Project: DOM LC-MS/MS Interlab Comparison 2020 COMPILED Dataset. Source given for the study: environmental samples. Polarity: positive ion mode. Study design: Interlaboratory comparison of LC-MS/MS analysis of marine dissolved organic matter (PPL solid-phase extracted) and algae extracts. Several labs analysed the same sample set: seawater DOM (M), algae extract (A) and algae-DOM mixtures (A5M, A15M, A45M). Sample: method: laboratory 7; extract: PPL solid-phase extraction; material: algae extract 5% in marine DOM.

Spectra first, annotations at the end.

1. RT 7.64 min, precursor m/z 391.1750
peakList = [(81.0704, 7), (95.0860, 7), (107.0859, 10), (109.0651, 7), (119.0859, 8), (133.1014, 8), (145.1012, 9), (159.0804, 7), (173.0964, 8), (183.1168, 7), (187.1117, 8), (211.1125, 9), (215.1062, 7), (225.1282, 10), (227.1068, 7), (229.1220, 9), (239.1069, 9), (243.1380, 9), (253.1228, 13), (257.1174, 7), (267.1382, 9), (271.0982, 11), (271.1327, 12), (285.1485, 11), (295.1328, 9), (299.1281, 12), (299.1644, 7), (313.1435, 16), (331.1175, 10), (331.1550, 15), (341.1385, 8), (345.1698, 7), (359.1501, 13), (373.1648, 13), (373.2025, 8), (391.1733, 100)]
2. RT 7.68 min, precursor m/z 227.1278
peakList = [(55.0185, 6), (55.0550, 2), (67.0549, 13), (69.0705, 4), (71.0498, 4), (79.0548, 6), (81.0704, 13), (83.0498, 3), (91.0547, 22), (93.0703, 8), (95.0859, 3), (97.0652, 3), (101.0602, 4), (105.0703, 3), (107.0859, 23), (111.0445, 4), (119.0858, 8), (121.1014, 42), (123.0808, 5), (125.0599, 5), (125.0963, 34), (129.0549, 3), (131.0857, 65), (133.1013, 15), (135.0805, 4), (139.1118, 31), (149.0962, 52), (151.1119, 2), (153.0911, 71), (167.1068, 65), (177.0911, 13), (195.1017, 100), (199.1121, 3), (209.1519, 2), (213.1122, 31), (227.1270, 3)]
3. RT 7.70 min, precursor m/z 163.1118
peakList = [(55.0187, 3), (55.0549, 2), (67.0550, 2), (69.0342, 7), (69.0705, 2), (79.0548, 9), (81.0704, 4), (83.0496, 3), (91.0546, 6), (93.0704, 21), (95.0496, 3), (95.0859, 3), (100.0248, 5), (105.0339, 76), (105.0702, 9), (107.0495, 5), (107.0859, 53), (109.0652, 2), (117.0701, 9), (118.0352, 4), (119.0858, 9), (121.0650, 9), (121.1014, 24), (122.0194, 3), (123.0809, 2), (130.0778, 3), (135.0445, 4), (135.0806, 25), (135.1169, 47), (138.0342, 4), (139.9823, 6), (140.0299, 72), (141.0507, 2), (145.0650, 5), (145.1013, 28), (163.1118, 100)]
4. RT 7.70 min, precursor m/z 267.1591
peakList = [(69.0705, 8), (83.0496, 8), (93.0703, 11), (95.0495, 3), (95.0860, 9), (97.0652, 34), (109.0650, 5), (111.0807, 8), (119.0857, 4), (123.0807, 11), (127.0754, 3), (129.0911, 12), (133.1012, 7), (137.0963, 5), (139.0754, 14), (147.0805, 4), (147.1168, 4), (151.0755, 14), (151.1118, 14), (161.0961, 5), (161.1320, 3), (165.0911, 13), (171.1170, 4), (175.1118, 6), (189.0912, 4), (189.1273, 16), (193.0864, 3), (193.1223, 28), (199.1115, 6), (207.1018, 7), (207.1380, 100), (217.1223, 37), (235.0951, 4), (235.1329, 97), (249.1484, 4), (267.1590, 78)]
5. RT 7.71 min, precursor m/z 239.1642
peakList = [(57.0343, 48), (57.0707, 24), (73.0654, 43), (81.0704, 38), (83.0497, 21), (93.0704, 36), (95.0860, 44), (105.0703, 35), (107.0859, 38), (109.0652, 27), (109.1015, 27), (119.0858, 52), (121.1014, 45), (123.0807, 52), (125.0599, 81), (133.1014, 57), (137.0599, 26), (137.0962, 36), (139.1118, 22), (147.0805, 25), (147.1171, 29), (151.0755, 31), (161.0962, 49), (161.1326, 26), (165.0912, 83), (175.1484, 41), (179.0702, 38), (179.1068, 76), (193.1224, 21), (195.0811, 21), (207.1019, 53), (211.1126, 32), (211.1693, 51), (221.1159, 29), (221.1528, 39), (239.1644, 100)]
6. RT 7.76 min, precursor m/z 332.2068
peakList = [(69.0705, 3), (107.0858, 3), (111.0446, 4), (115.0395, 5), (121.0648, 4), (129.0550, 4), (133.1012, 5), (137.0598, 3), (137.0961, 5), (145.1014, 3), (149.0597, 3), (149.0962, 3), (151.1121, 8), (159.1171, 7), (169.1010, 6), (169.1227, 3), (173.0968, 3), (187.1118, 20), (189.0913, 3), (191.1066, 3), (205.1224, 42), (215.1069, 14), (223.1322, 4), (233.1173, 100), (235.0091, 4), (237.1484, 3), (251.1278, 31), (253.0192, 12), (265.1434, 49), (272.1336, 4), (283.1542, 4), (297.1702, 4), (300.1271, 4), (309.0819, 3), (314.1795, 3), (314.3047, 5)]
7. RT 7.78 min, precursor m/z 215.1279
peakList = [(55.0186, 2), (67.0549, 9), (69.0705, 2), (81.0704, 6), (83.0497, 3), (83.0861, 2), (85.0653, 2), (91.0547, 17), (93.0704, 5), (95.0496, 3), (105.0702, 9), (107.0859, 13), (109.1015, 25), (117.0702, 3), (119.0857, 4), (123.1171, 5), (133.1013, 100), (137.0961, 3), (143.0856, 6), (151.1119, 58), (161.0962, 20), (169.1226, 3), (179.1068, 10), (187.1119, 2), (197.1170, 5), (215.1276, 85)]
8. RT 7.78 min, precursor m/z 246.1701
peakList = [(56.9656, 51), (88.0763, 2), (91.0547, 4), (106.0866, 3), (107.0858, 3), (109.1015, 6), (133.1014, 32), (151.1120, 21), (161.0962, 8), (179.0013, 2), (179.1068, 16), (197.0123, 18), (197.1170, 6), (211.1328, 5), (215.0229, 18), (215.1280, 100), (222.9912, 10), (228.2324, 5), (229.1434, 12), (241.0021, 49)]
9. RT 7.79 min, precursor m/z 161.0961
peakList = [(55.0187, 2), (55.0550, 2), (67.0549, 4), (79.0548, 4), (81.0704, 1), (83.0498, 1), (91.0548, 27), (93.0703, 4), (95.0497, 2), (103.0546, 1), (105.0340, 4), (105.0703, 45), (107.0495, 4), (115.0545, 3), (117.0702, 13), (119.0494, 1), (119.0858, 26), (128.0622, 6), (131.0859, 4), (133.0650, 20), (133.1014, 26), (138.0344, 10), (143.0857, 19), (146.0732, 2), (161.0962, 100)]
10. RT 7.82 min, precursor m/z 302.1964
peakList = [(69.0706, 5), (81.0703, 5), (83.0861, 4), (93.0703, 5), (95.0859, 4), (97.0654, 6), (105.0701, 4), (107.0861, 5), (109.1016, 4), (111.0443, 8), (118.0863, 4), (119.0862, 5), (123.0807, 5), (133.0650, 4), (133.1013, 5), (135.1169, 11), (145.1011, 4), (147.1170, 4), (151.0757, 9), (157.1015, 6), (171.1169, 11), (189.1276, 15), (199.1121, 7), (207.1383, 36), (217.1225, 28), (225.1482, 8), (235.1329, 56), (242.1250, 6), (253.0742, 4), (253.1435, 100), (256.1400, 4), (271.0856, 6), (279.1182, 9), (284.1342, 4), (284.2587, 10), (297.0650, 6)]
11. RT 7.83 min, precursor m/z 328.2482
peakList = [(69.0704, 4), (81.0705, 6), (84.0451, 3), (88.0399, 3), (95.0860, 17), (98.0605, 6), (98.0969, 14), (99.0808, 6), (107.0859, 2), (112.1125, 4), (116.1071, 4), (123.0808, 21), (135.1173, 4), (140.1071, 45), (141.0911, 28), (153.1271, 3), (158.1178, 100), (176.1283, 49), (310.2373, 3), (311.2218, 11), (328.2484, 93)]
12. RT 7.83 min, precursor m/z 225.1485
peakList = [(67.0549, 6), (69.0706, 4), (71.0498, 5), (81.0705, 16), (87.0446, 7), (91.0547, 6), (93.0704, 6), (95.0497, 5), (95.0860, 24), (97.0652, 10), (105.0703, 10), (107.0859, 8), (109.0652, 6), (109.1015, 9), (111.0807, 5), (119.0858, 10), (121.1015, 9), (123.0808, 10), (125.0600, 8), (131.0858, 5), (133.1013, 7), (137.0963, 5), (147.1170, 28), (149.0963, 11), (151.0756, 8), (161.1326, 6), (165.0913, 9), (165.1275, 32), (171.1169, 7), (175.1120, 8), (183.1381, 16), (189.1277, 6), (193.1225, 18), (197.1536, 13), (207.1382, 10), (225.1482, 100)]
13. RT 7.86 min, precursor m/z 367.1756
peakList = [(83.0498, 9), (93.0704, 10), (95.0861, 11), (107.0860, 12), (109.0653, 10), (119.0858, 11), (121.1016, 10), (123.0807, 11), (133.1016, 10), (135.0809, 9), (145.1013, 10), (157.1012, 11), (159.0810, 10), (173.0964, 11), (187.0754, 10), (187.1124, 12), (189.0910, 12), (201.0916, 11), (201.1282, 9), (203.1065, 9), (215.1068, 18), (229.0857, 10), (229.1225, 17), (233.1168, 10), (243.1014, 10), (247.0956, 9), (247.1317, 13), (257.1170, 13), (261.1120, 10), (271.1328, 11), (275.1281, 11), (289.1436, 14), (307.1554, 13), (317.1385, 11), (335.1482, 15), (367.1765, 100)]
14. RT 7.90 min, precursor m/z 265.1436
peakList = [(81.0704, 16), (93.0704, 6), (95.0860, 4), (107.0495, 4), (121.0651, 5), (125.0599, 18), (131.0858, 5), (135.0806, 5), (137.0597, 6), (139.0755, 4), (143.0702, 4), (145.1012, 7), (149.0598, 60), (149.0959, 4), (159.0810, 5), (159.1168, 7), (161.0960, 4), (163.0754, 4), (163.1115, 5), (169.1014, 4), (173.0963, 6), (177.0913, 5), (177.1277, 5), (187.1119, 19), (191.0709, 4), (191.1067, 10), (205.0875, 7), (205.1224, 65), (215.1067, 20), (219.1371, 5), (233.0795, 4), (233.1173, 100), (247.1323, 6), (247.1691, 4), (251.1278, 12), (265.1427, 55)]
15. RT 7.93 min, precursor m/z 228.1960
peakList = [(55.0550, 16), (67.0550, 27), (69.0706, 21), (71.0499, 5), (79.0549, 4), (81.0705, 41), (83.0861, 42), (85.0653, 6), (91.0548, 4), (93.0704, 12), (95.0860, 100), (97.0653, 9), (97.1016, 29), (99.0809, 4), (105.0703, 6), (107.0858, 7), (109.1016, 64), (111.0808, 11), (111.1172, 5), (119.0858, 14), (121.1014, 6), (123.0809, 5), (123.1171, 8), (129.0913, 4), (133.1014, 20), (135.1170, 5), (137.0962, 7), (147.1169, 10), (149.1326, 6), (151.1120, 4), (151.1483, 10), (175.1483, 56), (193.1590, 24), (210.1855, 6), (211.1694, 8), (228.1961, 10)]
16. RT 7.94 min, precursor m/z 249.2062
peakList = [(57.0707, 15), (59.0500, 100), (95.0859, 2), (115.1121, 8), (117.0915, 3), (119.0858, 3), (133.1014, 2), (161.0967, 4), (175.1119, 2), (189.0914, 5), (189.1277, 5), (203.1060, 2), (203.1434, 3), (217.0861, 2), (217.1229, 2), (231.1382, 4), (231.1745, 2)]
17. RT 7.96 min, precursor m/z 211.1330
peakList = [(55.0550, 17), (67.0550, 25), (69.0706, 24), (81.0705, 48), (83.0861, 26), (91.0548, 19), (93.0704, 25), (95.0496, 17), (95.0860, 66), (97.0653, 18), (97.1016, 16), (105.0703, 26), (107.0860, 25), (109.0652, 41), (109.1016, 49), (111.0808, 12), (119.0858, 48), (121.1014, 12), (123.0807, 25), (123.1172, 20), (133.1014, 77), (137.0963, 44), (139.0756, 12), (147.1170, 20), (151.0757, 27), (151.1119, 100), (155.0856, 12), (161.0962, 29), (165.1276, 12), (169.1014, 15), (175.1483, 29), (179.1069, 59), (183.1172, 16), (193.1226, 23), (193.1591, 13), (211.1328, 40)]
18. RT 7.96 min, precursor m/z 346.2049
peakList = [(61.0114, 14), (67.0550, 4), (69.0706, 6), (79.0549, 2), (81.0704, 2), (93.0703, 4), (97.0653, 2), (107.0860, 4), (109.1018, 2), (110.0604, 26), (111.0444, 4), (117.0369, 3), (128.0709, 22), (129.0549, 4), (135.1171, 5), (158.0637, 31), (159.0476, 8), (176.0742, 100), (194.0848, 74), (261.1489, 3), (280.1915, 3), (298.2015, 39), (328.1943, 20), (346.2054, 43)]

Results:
1 (391.1750): No annotation.
2 (227.1278): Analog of Methyl jasmonate (CCC=CCC1C(=O)CCC1CC(=O)OC); mass difference +1.9793, +O -CH2. Formula C12H18O4, [M+H]+. The scaffold is a hypothesis.
Peak assignments: 55.0550 = C4H7+; 67.0549 = C5H7+; 69.0705 = C5H9+; 71.0498 = C4H7O+; 79.0548 = C6H7+; 81.0704 = C6H9+; 83.0498 = C5H7O+; 91.0547 = C7H7+; 93.0703 = C7H9+; 95.0859 = C7H11+; 97.0652 = C6H9O+; 105.0703 = C8H9+; 107.0859 = C8H11+; 111.0445 = C6H7O2+; 119.0858 = C9H11+; 121.1014 = C9H13+; 123.0808 = C8H11O+; 125.0599 = C7H9O2+; 125.0963 = C8H13O+; 131.0857 = C10H11+ (loss of C2H8O4); 133.1013 = C10H13+ (loss of C2H6O4); 135.0805 = C9H11O+ (loss of C3H8O3); 149.0962 = C10H13O+ (loss of C2H6O3); 151.1119 = C10H15O+ (loss of C2H4O3); 153.0911 = C9H13O2+ (loss of C3H6O2); 167.1068 = C10H15O2+ (loss of C2H4O2); 177.0911 = C11H13O2+ (loss of CH6O2); 195.1017 = C11H15O3+ (loss of CH4O); 227.1270 = C12H19O4+ (precursor)
3 (163.1118): The ion is C11H15O+.
Peak assignments: 55.0187 = C3H3O+; 69.0342 = C4H5O+ (loss of C7H10); 79.0548 = C6H7+ (loss of C5H8O); 81.0704 = C6H9+ (loss of C5H6O); 83.0496 = C5H7O+ (loss of C6H8); 91.0546 = C7H7+ (loss of C4H8O); 93.0704 = C7H9+ (loss of C4H6O); 95.0496 = C6H7O+ (loss of C5H8); 105.0339 = C7H5O+ (loss of C4H10); 105.0702 = C8H9+ (loss of C3H6O); 107.0495 = C7H7O+ (loss of C4H8); 107.0859 = C8H11+ (loss of C3H4O); 117.0701 = C9H9+ (loss of C2H6O); 119.0858 = C9H11+ (loss of C2H4O); 121.0650 = C8H9O+ (loss of C3H6); 121.1014 = C9H13+ (loss of C2H2O); 135.0806 = C9H11O+ (loss of C2H4); 135.1169 = C10H15+ (loss of CO); 145.1013 = C11H13+ (loss of H2O); 163.1118 = C11H15O+ (precursor)
4 (267.1591): The ion is C15H23O4+.
Peak assignments: 69.0705 = C5H9+; 83.0496 = C5H7O+; 93.0703 = C7H9+; 95.0860 = C7H11+; 97.0652 = C6H9O+; 109.0650 = C7H9O+; 111.0807 = C7H11O+; 123.0807 = C8H11O+; 129.0911 = C7H13O2+; 133.1012 = C10H13+; 137.0963 = C9H13O+; 139.0754 = C8H11O2+; 151.0755 = C9H11O2+; 151.1118 = C10H15O+; 161.0961 = C11H13O+; 165.0911 = C10H13O2+; 175.1118 = C12H15O+ (loss of C3H8O3); 189.0912 = C12H13O2+ (loss of C3H10O2); 189.1273 = C13H17O+ (loss of C2H6O3); 193.1223 = C12H17O2+ (loss of C3H6O2); 199.1115 = C14H15O+ (loss of CH8O3); 207.1018 = C12H15O3+ (loss of C3H8O); 207.1380 = C13H19O2+ (loss of C2H4O2); 217.1223 = C14H17O2+ (loss of CH6O2); 235.1329 = C14H19O3+ (loss of CH4O); 267.1590 = C15H23O4+ (precursor)
5 (239.1642): The ion is C14H23O3+.
Peak assignments: 57.0343 = C3H5O+; 57.0707 = C4H9+; 73.0654 = C4H9O+; 81.0704 = C6H9+; 83.0497 = C5H7O+; 93.0704 = C7H9+; 95.0860 = C7H11+; 105.0703 = C8H9+; 107.0859 = C8H11+; 109.0652 = C7H9O+; 109.1015 = C8H13+; 119.0858 = C9H11+; 121.1014 = C9H13+; 123.0807 = C8H11O+; 125.0599 = C7H9O2+; 133.1014 = C10H13+; 137.0599 = C8H9O2+; 137.0962 = C9H13O+; 139.1118 = C9H15O+; 147.1171 = C11H15+ (loss of C3H8O3); 151.0755 = C9H11O2+ (loss of C5H12O); 161.0962 = C11H13O+ (loss of C3H10O2); 161.1326 = C12H17+ (loss of C2H6O3); 165.0912 = C10H13O2+ (loss of C4H10O); 175.1484 = C13H19+ (loss of CH2O2 + H2O); 179.1068 = C11H15O2+ (loss of C3H8O); 193.1224 = C12H17O2+ (loss of C2H6O); 211.1693 = C13H23O2+ (loss of CO); 239.1644 = C14H23O3+ (precursor)
6 (332.2068): Ion C16H30NO6+, likely [M+NH4]+ of C16H26O6; structure open.
Peak assignments: 115.0395 = C5H7O3+; 133.1012 = C10H13+; 137.0961 = C9H13O+; 151.1121 = C10H15O+; 159.1171 = C12H15+; 169.1010 = C13H13+; 187.1118 = C13H15O+; 205.1224 = C13H17O2+; 215.1069 = C14H15O2+; 233.1173 = C14H17O3+ (loss of C2H13NO3); 251.1278 = C14H19O4+ (loss of C2H11NO2); 265.1434 = C15H21O4+ (loss of CH9NO2); 283.1542 = C15H23O5+ (loss of CH7NO)
7 (215.1279): The ion is C11H19O4+. May be an in-source fragment of 8.
Peak assignments: 67.0549 = C5H7+; 81.0704 = C6H9+; 91.0547 = C7H7+; 93.0704 = C7H9+; 105.0702 = C8H9+; 107.0859 = C8H11+; 109.1015 = C8H13+; 119.0857 = C9H11+ (loss of C2H8O4); 123.1171 = C9H15+ (loss of C2H4O4); 133.1013 = C10H13+ (loss of CH6O4); 143.0856 = C11H11+ (loss of H8O4); 151.1119 = C10H15O+ (loss of CH2O2 + H2O); 161.0962 = C11H13O+ (loss of 3 H2O); 179.1068 = C11H15O2+ (loss of 2 H2O); 197.1170 = C11H17O3+ (loss of H2O); 215.1276 = C11H19O4+ (precursor)
8 (246.1701): Ion C12H24NO4+, likely [M+NH4]+ of C12H20O4; structure open.
Chance of each structure for C12H20O4 [M+NH4]+: COC(=O)CCCCCCC1CCC(=O)O1 (in silico) (0.09); 3-(cyclohexylmethyl)-4-methoxy-4-oxobutanoic acid, COC(=O)C(CC(=O)O)CC1CCCCC1 (0.06); not listed (0.85)
Peak assignments: 91.0547 = C7H7+; 109.1015 = C8H13+; 133.1014 = C10H13+; 151.1120 = C10H15O+ (loss of C2H9NO3); 161.0962 = C11H13O+ (loss of CH11NO3); 179.1068 = C11H15O2+ (loss of CH9NO2); 197.1170 = C11H17O3+ (loss of CH7NO); 211.1328 = C12H19O3+ (loss of H2O + NH3); 215.1280 = C11H19O4+ (loss of CH5N); 229.1434 = C12H21O4+ (loss of NH3)
9 (161.0961): The ion is C11H13O+. Possibly an in-source product of 7.
Peak assignments: 55.0187 = C3H3O+; 67.0549 = C5H7+ (loss of C6H6O); 79.0548 = C6H7+ (loss of C5H6O); 91.0548 = C7H7+ (loss of C4H6O); 93.0703 = C7H9+ (loss of C4H4O); 95.0497 = C6H7O+ (loss of C5H6); 105.0340 = C7H5O+ (loss of C4H8); 105.0703 = C8H9+ (loss of C3H4O); 107.0495 = C7H7O+ (loss of C4H6); 115.0545 = C9H7+ (loss of C2H6O); 117.0702 = C9H9+ (loss of C2H4O); 119.0858 = C9H11+ (loss of C2H2O); 128.0622 = C10H8+•; 131.0859 = C10H11+ (loss of CH2O); 133.0650 = C9H9O+ (loss of C2H4); 133.1014 = C10H13+ (loss of CO); 143.0857 = C11H11+ (loss of H2O); 161.0962 = C11H13O+ (precursor)
10 (302.1964): Ion C15H28NO5+, likely [M+NH4]+ of C15H24O5; structure open.
Peak assignments: 69.0706 = C5H9+; 81.0703 = C6H9+; 93.0703 = C7H9+; 95.0859 = C7H11+; 97.0654 = C6H9O+; 105.0701 = C8H9+; 107.0861 = C8H11+; 109.1016 = C8H13+; 111.0443 = C6H7O2+; 119.0862 = C9H11+; 123.0807 = C8H11O+; 133.0650 = C9H9O+; 133.1013 = C10H13+; 135.1169 = C10H15+; 145.1011 = C11H13+; 151.0757 = C9H11O2+; 157.1015 = C12H13+; 171.1169 = C13H15+; 189.1276 = C13H17O+; 199.1121 = C14H15O+; 207.1383 = C13H19O2+ (loss of C2H9NO3); 217.1225 = C14H17O2+ (loss of CH11NO3); 235.1329 = C14H19O3+ (loss of CH9NO2); 253.1435 = C14H21O4+ (loss of CH7NO)
11 (328.2482): [M+H]+ of C18H33NO4; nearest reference CC(C)CC1NC(=O)CCCCCCCC(C)OC(=O)CC1O, or a close isomer.
Peak assignments: 107.0859 = C8H11+; 112.1125 = C7H14N+; 116.1071 = C6H14NO+; 123.0808 = C8H11O+; 135.1173 = C10H15+; 140.1071 = C8H14NO+; 158.1178 = C8H16NO2+; 176.1283 = C8H18NO3+; 328.2484 = C18H34NO4+ (precursor)
12 (225.1485): The ion is C13H21O3+.
Chance of each structure for C13H20O3 [M+H]+: Methyl jasmonate, CCC=CCC1C(=O)CCC1CC(=O)OC (0.19); not listed (0.81)
Peak assignments: 67.0549 = C5H7+; 69.0706 = C5H9+; 71.0498 = C4H7O+; 81.0705 = C6H9+; 87.0446 = C4H7O2+; 91.0547 = C7H7+; 93.0704 = C7H9+; 95.0497 = C6H7O+; 95.0860 = C7H11+; 97.0652 = C6H9O+; 105.0703 = C8H9+; 107.0859 = C8H11+; 109.0652 = C7H9O+; 109.1015 = C8H13+; 111.0807 = C7H11O+; 119.0858 = C9H11+; 121.1015 = C9H13+; 123.0808 = C8H11O+; 125.0600 = C7H9O2+; 131.0858 = C10H11+ (loss of C3H10O3); 133.1013 = C10H13+ (loss of C3H8O3); 137.0963 = C9H13O+ (loss of C4H8O2); 147.1170 = C11H15+ (loss of C2H6O3); 149.0963 = C10H13O+ (loss of C3H8O2); 151.0756 = C9H11O2+ (loss of C4H10O); 161.1326 = C12H17+ (loss of CH2O2 + H2O); 165.0913 = C10H13O2+ (loss of C3H8O); 165.1275 = C11H17O+ (loss of C2H4O2); 171.1169 = C13H15+ (loss of 3 H2O); 175.1120 = C12H15O+ (loss of CH6O2); 183.1381 = C11H19O2+ (loss of C2H2O); 189.1277 = C13H17O+ (loss of 2 H2O); 193.1225 = C12H17O2+ (loss of CH4O); 197.1536 = C12H21O2+ (loss of CO); 207.1382 = C13H19O2+ (loss of H2O); 225.1482 = C13H21O3+ (precursor)
13 (367.1756): Ion C19H27O7+, likely [M+H]+ of C19H26O7; structure open.
Peak assignments: 83.0498 = C5H7O+; 93.0704 = C7H9+; 95.0861 = C7H11+; 107.0860 = C8H11+; 109.0653 = C7H9O+; 119.0858 = C9H11+; 121.1016 = C9H13+; 123.0807 = C8H11O+; 133.1016 = C10H13+; 135.0809 = C9H11O+; 145.1013 = C11H13+; 157.1012 = C12H13+; 159.0810 = C11H11O+; 173.0964 = C12H13O+; 187.0754 = C12H11O2+; 187.1124 = C13H15O+; 189.0910 = C12H13O2+; 201.0916 = C13H13O2+; 201.1282 = C14H17O+; 203.1065 = C13H15O2+; 215.1068 = C14H15O2+; 229.1225 = C15H17O2+; 261.1120 = C15H17O4+; 271.1328 = C17H19O3+ (loss of C2H8O4); 275.1281 = C16H19O4+ (loss of C3H8O3); 289.1436 = C17H21O4+ (loss of C2H6O3); 307.1554 = C17H23O5+ (loss of C2H4O2); 317.1385 = C18H21O5+ (loss of CH6O2); 367.1765 = C19H27O7+ (precursor)
14 (265.1436): The ion is C15H21O4+.
Peak assignments: 81.0704 = C6H9+; 93.0704 = C7H9+; 95.0860 = C7H11+; 107.0495 = C7H7O+; 121.0651 = C8H9O+; 125.0599 = C7H9O2+; 131.0858 = C10H11+; 135.0806 = C9H11O+; 137.0597 = C8H9O2+; 139.0755 = C8H11O2+; 143.0702 = C7H11O3+; 145.1012 = C11H13+; 149.0598 = C9H9O2+; 149.0959 = C10H13O+; 159.0810 = C11H11O+; 159.1168 = C12H15+; 161.0960 = C11H13O+; 163.0754 = C10H11O2+; 163.1115 = C11H15O+; 169.1014 = C13H13+ (loss of C2H8O4); 173.0963 = C12H13O+ (loss of C3H8O3); 177.0913 = C11H13O2+ (loss of C4H8O2); 177.1277 = C12H17O+ (loss of C3H4O3); 187.1119 = C13H15O+ (loss of C2H6O3); 191.0709 = C11H11O3+ (loss of C4H10O); 191.1067 = C12H15O2+ (loss of C3H6O2); 205.0875 = C12H13O3+ (loss of C3H8O); 205.1224 = C13H17O2+ (loss of C2H4O2); 215.1067 = C14H15O2+ (loss of CH6O2); 233.1173 = C14H17O3+ (loss of CH4O); 251.1278 = C14H19O4+ (loss of CH2); 265.1427 = C15H21O4+ (precursor)
15 (228.1960): The ion is C13H26NO2+. Class: Fatty Acyls.
Peak assignments: 55.0550 = C4H7+; 67.0550 = C5H7+; 69.0706 = C5H9+; 71.0499 = C4H7O+; 81.0705 = C6H9+; 83.0861 = C6H11+; 85.0653 = C5H9O+; 91.0548 = C7H7+; 93.0704 = C7H9+; 95.0860 = C7H11+; 97.0653 = C6H9O+; 97.1016 = C7H13+; 105.0703 = C8H9+; 107.0858 = C8H11+; 109.1016 = C8H13+; 111.0808 = C7H11O+; 111.1172 = C8H15+; 119.0858 = C9H11+; 121.1014 = C9H13+; 123.0809 = C8H11O+; 123.1171 = C9H15+; 133.1014 = C10H13+ (loss of C3H13NO2); 135.1170 = C10H15+ (loss of C3H11NO2); 147.1169 = C11H15+ (loss of C2H11NO2); 149.1326 = C11H17+ (loss of C2H9NO2); 151.1483 = C11H19+ (loss of C2H7NO2); 175.1483 = C13H19+ (loss of 2 H2O + NH3); 193.1590 = C13H21O+ (loss of H2O + NH3); 210.1855 = C13H24NO+ (loss of H2O); 211.1694 = C13H23O2+ (loss of NH3); 228.1961 = C13H26NO2+ (precursor)
16 (249.2062): Ion C13H29O4+, likely [M+H]+ of C13H28O4; structure open.
Peak assignments: 57.0707 = C4H9+; 59.0500 = C3H7O+; 115.1121 = C7H15O+
17 (211.1330): The ion is C12H19O3+.
Peak assignments: 55.0550 = C4H7+; 67.0550 = C5H7+; 69.0706 = C5H9+; 81.0705 = C6H9+; 83.0861 = C6H11+; 91.0548 = C7H7+; 93.0704 = C7H9+; 95.0496 = C6H7O+; 95.0860 = C7H11+; 97.0653 = C6H9O+; 97.1016 = C7H13+; 105.0703 = C8H9+; 107.0860 = C8H11+; 109.0652 = C7H9O+; 109.1016 = C8H13+; 111.0808 = C7H11O+; 119.0858 = C9H11+ (loss of C3H8O3); 121.1014 = C9H13+ (loss of C3H6O3); 123.0807 = C8H11O+ (loss of C4H8O2); 123.1172 = C9H15+ (loss of C3H4O3); 133.1014 = C10H13+ (loss of C2H6O3); 137.0963 = C9H13O+ (loss of C3H6O2); 139.0756 = C8H11O2+ (loss of C4H8O); 147.1170 = C11H15+ (loss of CH2O2 + H2O); 151.0757 = C9H11O2+ (loss of C3H8O); 151.1119 = C10H15O+ (loss of C2H4O2); 161.0962 = C11H13O+ (loss of CH6O2); 165.1276 = C11H17O+ (loss of CH2O2); 179.1069 = C11H15O2+ (loss of CH4O); 193.1226 = C12H17O2+ (loss of H2O); 211.1328 = C12H19O3+ (precursor)
18 (346.2049): Tentative composition C17H32NO4S+.
Peak assignments: 61.0114 = C2H5S+; 69.0706 = C5H9+; 93.0703 = C7H9+; 107.0860 = C8H11+; 110.0604 = C6H8NO+; 128.0709 = C6H10NO2+; 135.1171 = C10H15+; 158.0637 = C7H12NOS+; 159.0476 = C7H11O2S+; 176.0742 = C7H14NO2S+; 194.0848 = C7H16NO3S+; 298.2015 = C16H28NO4+ (loss of CH4S); 328.1943 = C17H30NO3S+ (loss of H2O); 346.2054 = C17H32NO4S+ (precursor)
